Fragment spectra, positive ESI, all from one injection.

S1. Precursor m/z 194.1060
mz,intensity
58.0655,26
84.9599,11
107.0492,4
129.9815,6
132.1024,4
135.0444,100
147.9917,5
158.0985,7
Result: Not annotated. Retention 6.4 min.

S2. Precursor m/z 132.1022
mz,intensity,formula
62.0603,12,C2H8NO+ (C4H6O lost)
70.0652,7,C4H8N+ (C2H6O2 lost)
86.0966,50,C5H12N+ (CH2O2 lost)
88.0758,10,C4H10NO+ (C2H4O lost)
90.0552,11,C3H8NO2+ (C3H6 lost)
100.0759,100,C5H10NO+ (CH4O lost)
114.0550,5,
114.0916,17,C6H12NO+ (H2O lost)
115.0756,7,C6H11O2+ (NH3 lost)
132.1022,58,C6H14NO2+ (precursor)
Result: Likely formula C6H13NO2 ([M+H]+, ion C6H14NO2+). Estimated probability 0.99. Retention 6.5 min.
Ranked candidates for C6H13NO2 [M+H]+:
- Leucine, CC(C)CC(N)C(=O)O: 0.13
- NAE 4:0, CCCC(=O)NCCO: 0.05
- N-(2-hydroxyethyl)-2-methylpropanamide, CC(C)C(=O)NCCO: 0.03
- other: 0.79

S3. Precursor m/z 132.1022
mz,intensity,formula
62.0604,8,C2H8NO+ (C4H6O lost)
70.0654,6,C4H8N+ (C2H6O2 lost)
72.0808,7,C4H10N+ (C2H4O2 lost)
86.0966,48,C5H12N+ (CH2O2 lost)
88.0759,7,C4H10NO+ (C2H4O lost)
90.0553,11,C3H8NO2+ (C3H6 lost)
100.0759,100,C5H10NO+ (CH4O lost)
114.0552,8,
114.0916,16,C6H12NO+ (H2O lost)
132.1022,53,C6H14NO2+ (precursor)
Result: Likely formula C6H13NO2 ([M+H]+, ion C6H14NO2+). Estimated probability 0.99. Retention 6.5 min.
Ranked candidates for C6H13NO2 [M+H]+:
- Leucine, CC(C)CC(N)C(=O)O: 0.13
- NAE 4:0, CCCC(=O)NCCO: 0.05
- N-(2-hydroxyethyl)-2-methylpropanamide, CC(C)C(=O)NCCO: 0.03
- other: 0.79

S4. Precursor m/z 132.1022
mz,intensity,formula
62.0603,10,C2H8NO+ (C4H6O lost)
70.0653,5,C4H8N+ (C2H6O2 lost)
86.0966,50,C5H12N+ (CH2O2 lost)
88.0758,7,C4H10NO+ (C2H4O lost)
90.0553,10,C3H8NO2+ (C3H6 lost)
100.0760,100,C5H10NO+ (CH4O lost)
114.0551,6,
114.0917,17,C6H12NO+ (H2O lost)
115.0753,8,C6H11O2+ (NH3 lost)
132.1022,57,C6H14NO2+ (precursor)
Result: Likely formula C6H13NO2 ([M+H]+, ion C6H14NO2+). Estimated probability 0.99. Retention 6.6 min.
Ranked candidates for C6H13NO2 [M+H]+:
- Leucine, CC(C)CC(N)C(=O)O: 0.13
- NAE 4:0, CCCC(=O)NCCO: 0.05
- N-(2-hydroxyethyl)-2-methylpropanamide, CC(C)C(=O)NCCO: 0.03
- other: 0.79

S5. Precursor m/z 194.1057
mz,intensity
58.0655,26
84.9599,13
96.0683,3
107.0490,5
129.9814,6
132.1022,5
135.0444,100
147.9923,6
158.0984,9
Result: Unknown. Retention 6.6 min.

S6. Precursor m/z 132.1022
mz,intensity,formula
62.0602,9,C2H8NO+ (C4H6O lost)
72.0445,7,C3H6NO+ (C3H8O lost)
86.0966,49,C5H12N+ (CH2O2 lost)
88.0760,9,C4H10NO+ (C2H4O lost)
90.0551,11,C3H8NO2+ (C3H6 lost)
100.0760,100,C5H10NO+ (CH4O lost)
114.0551,8,
114.0916,18,C6H12NO+ (H2O lost)
115.0754,8,C6H11O2+ (NH3 lost)
132.1022,60,C6H14NO2+ (precursor)
Result: Likely formula C6H13NO2 ([M+H]+, ion C6H14NO2+). Estimated probability 0.99. Retention 6.7 min.
Ranked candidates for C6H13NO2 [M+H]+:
- Leucine, CC(C)CC(N)C(=O)O: 0.13
- NAE 4:0, CCCC(=O)NCCO: 0.05
- N-(2-hydroxyethyl)-2-methylpropanamide, CC(C)C(=O)NCCO: 0.03
- other: 0.79

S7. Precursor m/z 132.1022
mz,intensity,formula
62.0604,7,C2H8NO+ (C4H6O lost)
70.0653,7,C4H8N+ (C2H6O2 lost)
72.0445,7,C3H6NO+ (C3H8O lost)
86.0966,42,C5H12N+ (CH2O2 lost)
88.0758,8,C4H10NO+ (C2H4O lost)
90.0553,10,C3H8NO2+ (C3H6 lost)
100.0759,100,C5H10NO+ (CH4O lost)
114.0553,8,
114.0916,18,C6H12NO+ (H2O lost)
132.1022,56,C6H14NO2+ (precursor)
Result: Likely formula C6H13NO2 ([M+H]+, ion C6H14NO2+). Estimated probability 0.99. Retention 6.7 min.
Ranked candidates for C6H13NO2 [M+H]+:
- Leucine, CC(C)CC(N)C(=O)O: 0.13
- NAE 4:0, CCCC(=O)NCCO: 0.05
- N-(2-hydroxyethyl)-2-methylpropanamide, CC(C)C(=O)NCCO: 0.03
- other: 0.79

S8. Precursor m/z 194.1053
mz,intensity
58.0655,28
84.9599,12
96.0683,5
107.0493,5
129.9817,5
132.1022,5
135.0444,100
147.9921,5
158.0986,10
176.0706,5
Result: No confident match or formula. Retention 6.7 min.

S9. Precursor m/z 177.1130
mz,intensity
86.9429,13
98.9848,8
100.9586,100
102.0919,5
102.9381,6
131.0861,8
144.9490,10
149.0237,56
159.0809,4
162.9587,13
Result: No annotation. Retention 6.8 min.

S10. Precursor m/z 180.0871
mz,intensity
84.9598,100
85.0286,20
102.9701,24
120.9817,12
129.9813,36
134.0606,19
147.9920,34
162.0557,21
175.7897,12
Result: Unassigned. Retention 6.8 min.

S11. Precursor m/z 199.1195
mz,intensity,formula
69.0702,14,C5H9+
72.0446,3,
74.0966,54,C4H12N+
83.0856,5,C6H11+
100.0760,100,C5H10NO+ (C3H5N3O lost)
111.1170,5,
142.0979,18,C6H12N3O+ (C2H3NO lost)
163.0871,6,
181.0983,3,
199.1220,10,
Result: Likely formula C8H14N4O2 ([M+H]+, ion C8H15N4O2+). Estimated probability 0.93. Retention 6.8 min.

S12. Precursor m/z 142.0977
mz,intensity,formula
56.0499,29,C3H6N+ (C3H6N2O lost)
70.0654,41,C4H8N+ (C2H4N2O lost)
72.0810,17,C4H10N+ (C2H2N2O lost)
85.0763,49,C4H9N2+ (C2H3NO lost)
86.0602,17,C4H8NO+ (C2H4N2 lost)
96.0810,41,
100.0759,17,C5H10NO+ (CH2N2 lost)
124.0758,33,
128.0194,19,
142.0980,100,C6H12N3O+ (precursor)
Result: Ion formula C6H12N3O+; adduct and structure open. Possibly formed in the source. Estimated probability 0.98. Retention 6.9 min.

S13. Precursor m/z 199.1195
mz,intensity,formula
69.0700,9,C5H9+
71.0605,6,C3H7N2+
74.0966,47,C4H12N+
83.0856,4,C6H11+
85.0762,31,C4H9N2+
100.0759,84,C5H10NO+ (C3H5N3O lost)
111.1169,5,
142.0978,100,C6H12N3O+ (C2H3NO lost)
199.1216,5,C8H15N4O2+ (precursor)
Result: Likely formula C8H14N4O2 ([M+H]+, ion C8H15N4O2+). Estimated probability 0.91. Retention 7.0 min.

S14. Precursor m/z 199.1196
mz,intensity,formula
69.0701,12,C5H9+
74.0966,52,C4H12N+
83.0857,6,C6H11+
93.0705,3,
100.0760,100,C5H10NO+ (C3H5N3O lost)
107.0859,4,
111.1171,7,
135.0809,4,
139.0762,4,
142.0983,6,C6H12N3O+ (C2H3NO lost)
Result: Likely formula C8H14N4O2 ([M+H]+, ion C8H15N4O2+). Estimated probability 0.93. Retention 7.1 min.

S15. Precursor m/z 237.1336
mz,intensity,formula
57.0340,6,C3H5O+
59.0495,100,C3H7O+
103.0395,20,C4H7O3+
103.0754,12,C5H11O2+
117.0547,20,C5H9O3+
134.1073,26,
159.0656,9,C7H11O4+ (C3H10O2 lost)
160.0690,19,
192.1026,13,
210.1495,11,
Result: Likely formula C10H20O6 ([M+H]+, ion C10H21O6+). Estimated probability 0.96. Retention 7.3 min.
Ranked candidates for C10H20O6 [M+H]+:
- 2-methoxyethyl 2-[2-(2-methoxyethoxy)ethoxy]acetate, COCCOCCOCC(=O)OCCOC: 0.11
- methyl 2-[2-[2-(2-methoxyethoxy)ethoxy]ethoxy]acetate, COCCOCCOCCOCC(=O)OC: 0.07
- other: 0.82

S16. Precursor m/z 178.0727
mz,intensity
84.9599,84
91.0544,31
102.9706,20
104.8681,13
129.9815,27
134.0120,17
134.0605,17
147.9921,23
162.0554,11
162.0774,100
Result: Not annotated. Retention 7.3 min.

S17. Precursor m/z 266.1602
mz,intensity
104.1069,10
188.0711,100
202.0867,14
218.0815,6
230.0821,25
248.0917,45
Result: No confident match or formula. Retention 7.3 min.

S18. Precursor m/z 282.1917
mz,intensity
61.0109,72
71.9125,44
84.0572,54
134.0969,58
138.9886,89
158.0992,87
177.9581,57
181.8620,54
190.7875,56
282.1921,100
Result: No annotation. Retention 7.3 min.

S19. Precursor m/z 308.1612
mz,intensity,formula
219.1143,5,C12H15N2O2+ (C3H7NO2 lost)
220.1212,30,C12H16N2O2+•
247.1446,84,C14H19N2O2+ (CH3NO2 lost)
261.1602,14,
262.1683,29,
308.1613,100,C15H22N3O4+ (precursor)
Result: Best formula C15H21N3O4 as [M+H]+; not identified further. Retention 7.9 min.

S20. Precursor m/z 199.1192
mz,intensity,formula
69.0701,12,C5H9+
72.0445,5,C3H6NO+
74.0966,68,C4H12N+
83.0857,6,C6H11+
100.0759,100,C5H10NO+ (C3H5N3O lost)
107.0857,6,
111.1172,8,
125.0964,5,
139.0754,4,
153.0917,6,
Result: Likely formula C8H14N4O2 ([M+H]+, ion C8H15N4O2+). Estimated probability 0.92. Retention 7.9 min.

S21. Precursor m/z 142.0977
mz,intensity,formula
56.0498,96,C3H6N+ (C3H6N2O lost)
70.0654,100,C4H8N+ (C2H4N2O lost)
72.0810,80,C4H10N+ (C2H2N2O lost)
83.0491,33,C5H7O+ (CH5N3 lost)
86.0601,64,C4H8NO+ (C2H4N2 lost)
96.0810,96,
114.0916,30,
124.0218,83,
124.0763,29,
128.0196,63,
Result: Ion formula C6H12N3O+; adduct and structure open. Possibly formed in the source. Estimated probability 1.00. Retention 7.9 min.

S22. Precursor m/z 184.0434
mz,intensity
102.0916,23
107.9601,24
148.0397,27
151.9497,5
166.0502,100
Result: Unknown. Retention 8.0 min.

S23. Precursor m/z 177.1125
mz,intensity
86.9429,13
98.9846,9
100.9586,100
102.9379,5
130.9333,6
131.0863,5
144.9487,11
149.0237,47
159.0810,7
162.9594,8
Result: Unassigned. Retention 8.0 min.

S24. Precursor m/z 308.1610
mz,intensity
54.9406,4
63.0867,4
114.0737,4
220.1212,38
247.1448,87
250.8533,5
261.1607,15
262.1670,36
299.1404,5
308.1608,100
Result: Unknown. Retention 8.1 min.

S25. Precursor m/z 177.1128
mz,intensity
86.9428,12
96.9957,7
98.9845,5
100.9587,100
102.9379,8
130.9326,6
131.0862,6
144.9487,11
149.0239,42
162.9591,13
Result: Unassigned. Retention 8.3 min.

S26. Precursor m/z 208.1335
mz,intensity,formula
91.0545,10,C7H7+
105.0703,29,C8H9+
133.0651,19,C9H9O+ (C3H9NO lost)
148.0756,13,C9H10NO+ (C3H8O lost)
149.0602,100,C9H9O2+ (C3H9N lost)
151.0757,98,C9H11O2+ (C3H7N lost)
163.0764,15,C10H11O2+ (C2H7N lost)
164.0059,17,
190.0866,14,
208.1346,94,C12H18NO2+ (precursor)
Result: Ion formula C12H18NO2+; adduct and structure open. Estimated probability 0.99. Retention 8.3 min.

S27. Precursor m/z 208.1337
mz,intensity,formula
105.0703,27,C8H9+
120.0812,11,C8H10N+ (C4H8O2 lost)
123.0808,88,C8H11O+ (C4H7NO lost)
133.0651,24,C9H9O+ (C3H9NO lost)
149.0601,100,C9H9O2+ (C3H9N lost)
151.0757,94,C9H11O2+ (C3H7N lost)
158.0984,13,
164.0053,16,
190.0868,26,
208.1339,66,C12H18NO2+ (precursor)
Result: Ion formula C12H18NO2+; adduct and structure open. Estimated probability 0.99. Retention 8.4 min.

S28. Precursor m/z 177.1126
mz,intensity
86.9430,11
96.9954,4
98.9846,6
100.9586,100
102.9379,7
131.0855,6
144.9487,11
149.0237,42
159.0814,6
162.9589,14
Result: Unassigned. Retention 8.6 min.

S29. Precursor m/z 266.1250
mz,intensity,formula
59.0495,13,C3H7O+
82.0258,5,
104.1070,14,
117.0552,9,C5H9O3+
128.0889,7,
150.0778,100,C6H8N5+
252.0913,8,
Result: Likely formula C11H15N5O3 ([M+H]+, ion C11H16N5O3+). Estimated probability 0.95. Retention 8.8 min.
Ranked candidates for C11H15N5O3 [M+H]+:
- N6-Methyl-deoxyadenosine, CNc1ncnc2c1ncn2C1CC(O)C(CO)O1: 0.25
- C=C1NC(N)=Nc2c1ncn2C1CC(O)C(CO)O1: 0.03
- other: 0.72

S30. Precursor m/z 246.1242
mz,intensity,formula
56.0499,8,C3H6N+
83.0606,36,C4H7N2+
104.0497,35,C7H6N+
114.0917,11,
159.0921,9,C10H11N2+ (C3H5NO2 lost)
173.0714,4,C10H9N2O+ (C3H7NO lost)
187.0871,6,C11H11N2O+ (piece *c1c(C)n(C)n(-c2ccccc2)c1=O)
204.1137,46,C11H14N3O+ (C2H2O lost)
213.0897,5,
228.1135,100,C13H14N3O+ (H2O lost)
Result: Neutral formula C13H15N3O2 ([M+H]+); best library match 4-Acetamidoantipyrine, SMILES CC(=O)Nc1c(C)n(C)n(-c2ccccc2)c1=O. Retention 9.0 min.

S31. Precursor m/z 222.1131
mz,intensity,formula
58.0655,51,C3H8N+
91.0545,19,C7H7+
113.9538,19,
119.0495,62,C8H7O+
135.0443,11,C8H7O2+ (C4H9NO lost)
163.0395,29,C9H7O3+ (C3H9N lost)
163.0760,16,C10H11O2+ (C2H5NO lost)
178.1231,51,C11H16NO+ (CO2 lost)
180.1134,20,
222.1124,100,C12H16NO3+ (precursor)
Result: Ion formula C12H16NO3+; adduct and structure open. Estimated probability 0.99. Retention 9.0 min.

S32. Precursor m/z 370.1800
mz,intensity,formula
112.1125,28,C7H14N+ (piece *CC1CCCN1CC)
184.1581,3,
190.1079,13,C8H16NO4+
223.2370,3,
242.0484,100,C10H12NO4S+ (piece *C(=O)c1cc(S(=O)(=O)CC)c(N)cc1OC)
370.1798,36,C17H28N3O4S+ (precursor)
Result: Best structure, with high confidence: Amisulpride, CCN1CCCC1CNC(=O)c1cc(S(=O)(=O)CC)c(N)cc1OC (C17H27N3O4S, [M+H]+). Likely class: Benzene and substituted derivatives. Estimated probability 0.90. Retention 9.3 min.
Ranked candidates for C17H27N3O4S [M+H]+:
- Amisulpride, CCN1CCCC1CNC(=O)c1cc(S(=O)(=O)CC)c(N)cc1OC: 0.90
- other: 0.10

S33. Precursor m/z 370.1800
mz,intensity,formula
112.1124,25,C7H14N+ (piece *CC1CCCN1CC)
190.1080,5,C8H16NO4+
242.0486,100,C10H12NO4S+ (piece *C(=O)c1cc(S(=O)(=O)CC)c(N)cc1OC)
370.1801,26,C17H28N3O4S+ (precursor)
Result: Best structure, with high confidence: Amisulpride, CCN1CCCC1CNC(=O)c1cc(S(=O)(=O)CC)c(N)cc1OC (C17H27N3O4S, [M+H]+). Likely class: Benzene and substituted derivatives. Estimated probability 0.90. Retention 9.4 min.
Ranked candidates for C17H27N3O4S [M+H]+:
- Amisulpride, CCN1CCCC1CNC(=O)c1cc(S(=O)(=O)CC)c(N)cc1OC: 0.90
- other: 0.10

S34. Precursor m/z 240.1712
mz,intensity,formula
59.0495,7,C3H7O+
103.0756,9,C5H11O2+
130.0866,26,C6H12NO2+
151.0757,10,C9H11O2+ (C3H11N3 lost)
164.0048,35,
196.1337,100,C11H18NO2+ (CH4N2 lost)
208.1341,11,
223.1443,6,C12H19N2O2+ (NH3 lost)
225.0815,6,
240.1715,60,C12H22N3O2+ (precursor)
Result: Ion formula C12H22N3O2+; adduct and structure open. Estimated probability 0.96. Retention 10.1 min.

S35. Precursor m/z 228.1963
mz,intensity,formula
58.0655,100,C3H8N+
81.0702,16,C6H9+
88.0760,22,C4H10NO+
101.1158,11,
112.0506,38,
118.0867,15,C5H12NO2+
141.0002,18,
149.0603,41,
168.1391,33,C10H18NO+ (C3H8O lost)
175.1481,15,C13H19+ (2 H2O + NH3 lost)
Result: Ion formula C13H26NO2+; adduct and structure open. Estimated probability 0.98. Retention 10.3 min.

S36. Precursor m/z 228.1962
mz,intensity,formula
58.0655,100,C3H8N+
88.0758,24,C4H10NO+
99.0450,13,C5H7O2+
100.1126,15,C6H14N+
101.0377,12,
102.0915,20,C5H12NO+
109.0653,15,C7H9O+
112.0508,33,
149.0602,39,
224.9225,11,
Result: Ion formula C13H26NO2+; adduct and structure open. Estimated probability 0.98. Retention 10.4 min.

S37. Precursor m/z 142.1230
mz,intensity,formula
56.0499,18,C3H6N+ (C5H10O lost)
70.0654,18,C4H8N+ (C4H8O lost)
72.0810,8,C4H10N+ (C4H6O lost)
86.0602,6,C4H8NO+ (C4H8 lost)
96.0810,7,C6H10N+ (C2H6O lost)
110.0601,4,
110.0966,4,C7H12N+ (CH4O lost)
113.0962,4,C7H13O+ (CH3N lost)
128.0196,9,
142.1231,100,C8H16NO+ (precursor)
Result: Ion formula C8H16NO+; adduct and structure open. Estimated probability 1.00. Retention 10.5 min.

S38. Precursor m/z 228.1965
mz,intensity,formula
58.0656,100,C3H8N+
88.0760,37,C4H10NO+
100.1125,14,C6H14N+
101.1158,19,
102.0915,16,C5H12NO+
112.0508,24,
118.0866,20,C5H12NO2+
149.0600,61,
167.0707,20,
196.0976,22,
Result: Ion formula C13H26NO2+; adduct and structure open. Estimated probability 0.98. Retention 10.6 min.

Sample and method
MS platform: Q Exactive
Preparation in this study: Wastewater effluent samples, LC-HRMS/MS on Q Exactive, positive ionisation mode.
Method: positive mode LC-MS/MS Q Exactive
Material: wastewater effluent
Study: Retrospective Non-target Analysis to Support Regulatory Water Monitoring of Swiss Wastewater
